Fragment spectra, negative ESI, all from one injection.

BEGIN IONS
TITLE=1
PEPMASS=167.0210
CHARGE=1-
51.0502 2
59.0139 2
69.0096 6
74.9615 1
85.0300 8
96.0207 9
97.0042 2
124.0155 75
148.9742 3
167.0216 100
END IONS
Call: C5H4N4O3, seen as [M-H]-. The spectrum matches Uric acid, O=c1[nH]c(=O)c2[nH]c(=O)[nH]c2[nH]1 (MSI level 2). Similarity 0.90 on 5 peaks. tR 9.5 min. Energy setting: 40.
Assigned peaks: 167.0216 C5H3N4O3- precursor; 124.0155 C4H2N3O2-; 97.0042 C3HN2O2-; 96.0207 C3H2N3O-; 69.0096 C2HN2O-

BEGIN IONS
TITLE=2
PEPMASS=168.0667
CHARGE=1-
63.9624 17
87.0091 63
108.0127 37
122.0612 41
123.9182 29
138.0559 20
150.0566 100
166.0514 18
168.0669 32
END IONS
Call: Composition C8H10NO3-; not identified further. (p = 0.96). tR 9.7 min. Energy setting: 40.
Assigned peaks: 168.0669 C8H10NO3- precursor; 150.0566 C8H8NO2-; 138.0559 C7H8NO2-; 122.0612 C7H8NO-; 87.0091 C3H3O3-

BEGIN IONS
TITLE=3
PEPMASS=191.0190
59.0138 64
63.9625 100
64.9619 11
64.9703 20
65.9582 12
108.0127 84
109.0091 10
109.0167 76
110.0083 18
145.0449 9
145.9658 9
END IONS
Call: No annotation. tR 9.8 min. Energy setting: 40.

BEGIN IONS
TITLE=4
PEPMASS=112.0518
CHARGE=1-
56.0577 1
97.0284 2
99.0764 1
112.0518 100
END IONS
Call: Likely formula C4H7N3O ([M-H]-, ion C4H6N3O-). (p = 0.98). tR 9.9 min. Energy setting: 40.
Structure candidates for C4H7N3O [M-H]-, most likely first: Creatinine, CN1CC(=O)NC1=N 0.11; something else 0.89
Assigned peaks: 112.0518 C4H6N3O- precursor; 97.0284 C3H3N3O-•

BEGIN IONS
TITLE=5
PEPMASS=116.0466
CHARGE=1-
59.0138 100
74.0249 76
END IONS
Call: Likely formula C3H7N3O2 ([M-H]-, ion C3H6N3O2-). (p = 0.98). tR 10.0 min. Energy setting: 40.
Assigned peaks: 74.0249 C2H4NO2-; 59.0138 C2H3O2-

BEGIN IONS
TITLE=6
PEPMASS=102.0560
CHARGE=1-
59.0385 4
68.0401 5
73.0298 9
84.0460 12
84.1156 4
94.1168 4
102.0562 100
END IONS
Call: Composition C4H8NO2-; not identified further. May be an in-source fragment. (p = 1.00). tR 10.4 min. Energy setting: 40.
Assigned peaks: 102.0562 C4H8NO2- precursor; 84.0460 C4H6NO-; 73.0298 C3H5O2-

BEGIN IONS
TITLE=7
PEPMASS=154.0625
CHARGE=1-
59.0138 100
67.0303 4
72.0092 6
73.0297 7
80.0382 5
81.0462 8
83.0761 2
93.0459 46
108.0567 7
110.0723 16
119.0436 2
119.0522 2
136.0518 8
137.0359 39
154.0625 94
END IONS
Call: Composition C6H8N3O2-; not identified further. Class: Carboxylic acids and derivatives. (p = 1.00). tR 10.7 min. Energy setting: 40.
Assigned peaks: 154.0625 C6H8N3O2- precursor; 137.0359 C6H5N2O2-; 136.0518 C6H6N3O-; 110.0723 C5H8N3-; 108.0567 C5H6N3-; 93.0459 C5H5N2-; 81.0462 C4H5N2-; 73.0297 C3H5O2-; 72.0092 C2H2NO2-; 59.0138 C2H3O2-

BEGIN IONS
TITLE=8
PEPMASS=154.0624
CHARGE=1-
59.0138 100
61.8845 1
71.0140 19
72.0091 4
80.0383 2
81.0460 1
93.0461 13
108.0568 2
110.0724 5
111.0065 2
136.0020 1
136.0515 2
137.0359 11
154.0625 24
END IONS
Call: Composition C6H8N3O2-; not identified further. (p = 0.99). tR 11.4 min. Energy setting: 40.
Assigned peaks: 154.0625 C6H8N3O2- precursor; 137.0359 C6H5N2O2-; 110.0724 C5H8N3-; 93.0461 C5H5N2-; 71.0140 C3H3O2-; 59.0138 C2H3O2-

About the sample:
Sample origin: Mus musculus
Instrument: Thermo Q Exactive Plus Orbitrap
Treatment: IL-4
Time: 16 hours
Genotype: wild type
Material: bone marrow-derived macrophages
Dose: 20 ng/mL
This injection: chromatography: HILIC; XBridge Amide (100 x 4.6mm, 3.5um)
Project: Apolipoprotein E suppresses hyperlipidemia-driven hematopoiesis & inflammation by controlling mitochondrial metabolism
